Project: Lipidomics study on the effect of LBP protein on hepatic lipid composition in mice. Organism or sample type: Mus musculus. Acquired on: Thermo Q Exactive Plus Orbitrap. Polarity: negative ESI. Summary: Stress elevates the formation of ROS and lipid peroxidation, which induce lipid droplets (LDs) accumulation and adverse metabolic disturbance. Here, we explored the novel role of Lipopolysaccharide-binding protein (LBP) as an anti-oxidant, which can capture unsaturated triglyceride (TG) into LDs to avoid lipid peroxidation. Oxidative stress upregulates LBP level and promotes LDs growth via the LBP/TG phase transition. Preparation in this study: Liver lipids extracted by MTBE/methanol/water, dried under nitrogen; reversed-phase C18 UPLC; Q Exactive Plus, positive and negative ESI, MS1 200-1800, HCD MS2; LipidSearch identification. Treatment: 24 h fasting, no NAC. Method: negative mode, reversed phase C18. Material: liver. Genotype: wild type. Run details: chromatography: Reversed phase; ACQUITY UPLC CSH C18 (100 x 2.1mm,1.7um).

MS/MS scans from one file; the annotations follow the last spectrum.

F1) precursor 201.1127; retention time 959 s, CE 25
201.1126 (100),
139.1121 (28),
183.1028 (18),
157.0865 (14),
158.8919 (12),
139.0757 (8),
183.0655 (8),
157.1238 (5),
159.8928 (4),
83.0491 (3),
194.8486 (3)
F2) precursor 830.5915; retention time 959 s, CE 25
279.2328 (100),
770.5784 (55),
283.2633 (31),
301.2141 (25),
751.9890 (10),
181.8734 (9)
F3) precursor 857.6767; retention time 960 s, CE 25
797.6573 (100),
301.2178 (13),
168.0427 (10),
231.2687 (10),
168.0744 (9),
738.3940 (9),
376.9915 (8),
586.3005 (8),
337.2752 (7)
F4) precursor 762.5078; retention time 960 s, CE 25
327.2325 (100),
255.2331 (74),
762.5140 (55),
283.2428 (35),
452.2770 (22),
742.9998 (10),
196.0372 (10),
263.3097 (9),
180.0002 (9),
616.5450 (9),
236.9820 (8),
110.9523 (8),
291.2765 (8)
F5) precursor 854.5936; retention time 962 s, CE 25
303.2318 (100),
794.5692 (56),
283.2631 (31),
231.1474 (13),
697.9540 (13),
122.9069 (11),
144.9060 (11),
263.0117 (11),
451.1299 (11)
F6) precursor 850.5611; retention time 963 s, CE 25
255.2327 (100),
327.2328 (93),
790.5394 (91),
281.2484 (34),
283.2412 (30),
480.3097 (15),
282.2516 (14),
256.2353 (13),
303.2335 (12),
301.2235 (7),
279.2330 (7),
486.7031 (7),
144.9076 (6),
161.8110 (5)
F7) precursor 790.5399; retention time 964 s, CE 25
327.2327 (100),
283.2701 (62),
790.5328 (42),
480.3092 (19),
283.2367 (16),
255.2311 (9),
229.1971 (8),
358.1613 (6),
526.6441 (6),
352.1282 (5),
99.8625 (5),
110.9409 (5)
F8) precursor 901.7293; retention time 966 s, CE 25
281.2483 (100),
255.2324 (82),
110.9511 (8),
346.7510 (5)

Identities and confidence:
F1 (201.1127): Ion formula C10H17O4-; adduct and structure open. Class: Fatty Acyls.
Peak formulas, by exact mass: 139.0757: C8H11O2- | 139.1121: C9H15O- | 157.0865: C8H13O3- | 157.1238: C9H17O2- | 183.1028: C10H15O3- | 201.1126: C10H17O4- precursor
F2 (830.5915): C45H85NO10P-; most likely C44H84NO8P as [M+HCOO]-. No structure assigned. Class: Glycerophospholipids. Estimated probability 0.97.
Peak formulas, by exact mass: 279.2328: C18H31O2- | 283.2633: C18H35O2-
F3 (857.6767): Fragments are those of a sphingomyelin. Mass fits SM 42:2;O2, C47H93N2O6P, as [M+HCOO]-.
Peak formulas, by exact mass: 168.0427: C4H11NO4P- | 301.2178: C20H29O2- | 337.2752: C21H37O3-
F4 (762.5078): [M-H]- of PE 16:0_22:6, C43H74NO8P (rule-based lipid annotation). Chain lengths come from the fragments; sn-positions and double-bond positions are open.
Peak formulas, by exact mass: 196.0372: C5H11NO5P- | 255.2331: C16H31O2- | 283.2428: C21H31- | 327.2325: C22H31O2- | 452.2770: C21H43NO7P- | 762.5140: C43H73NO8P- precursor
F5 (854.5936): [M+HCOO]- of PC 18:0_20:4, C46H84NO8P (rule-based lipid annotation).
Peak formulas, by exact mass: 263.0117: C12H8O5P- | 283.2631: C18H35O2- | 303.2318: C20H31O2- | 794.5692: C45H81NO8P-
F6 (850.5611): Level 3: PC 16:0_22:6 | C46H80NO8P | [M+HCOO]-.
Peak formulas, by exact mass: 255.2327: C16H31O2- | 279.2330: C18H31O2- | 281.2484: C18H33O2- | 303.2335: C20H31O2- | 327.2328: C22H31O2- | 480.3097: C23H47NO7P- | 790.5394: C45H77NO8P-
F7 (790.5399): C45H77NO8P-; most likely C45H78NO8P as [M-H]-. No structure assigned. Class: Glycerophospholipids.
Peak formulas, by exact mass: 327.2327: C22H31O2- | 480.3092: C23H47NO7P- | 790.5328: C45H77NO8P- precursor
F8 (901.7293): Ion formula C59H97O6-; adduct and structure open.
Peak formulas, by exact mass: 255.2324: C16H31O2- | 281.2483: C18H33O2-
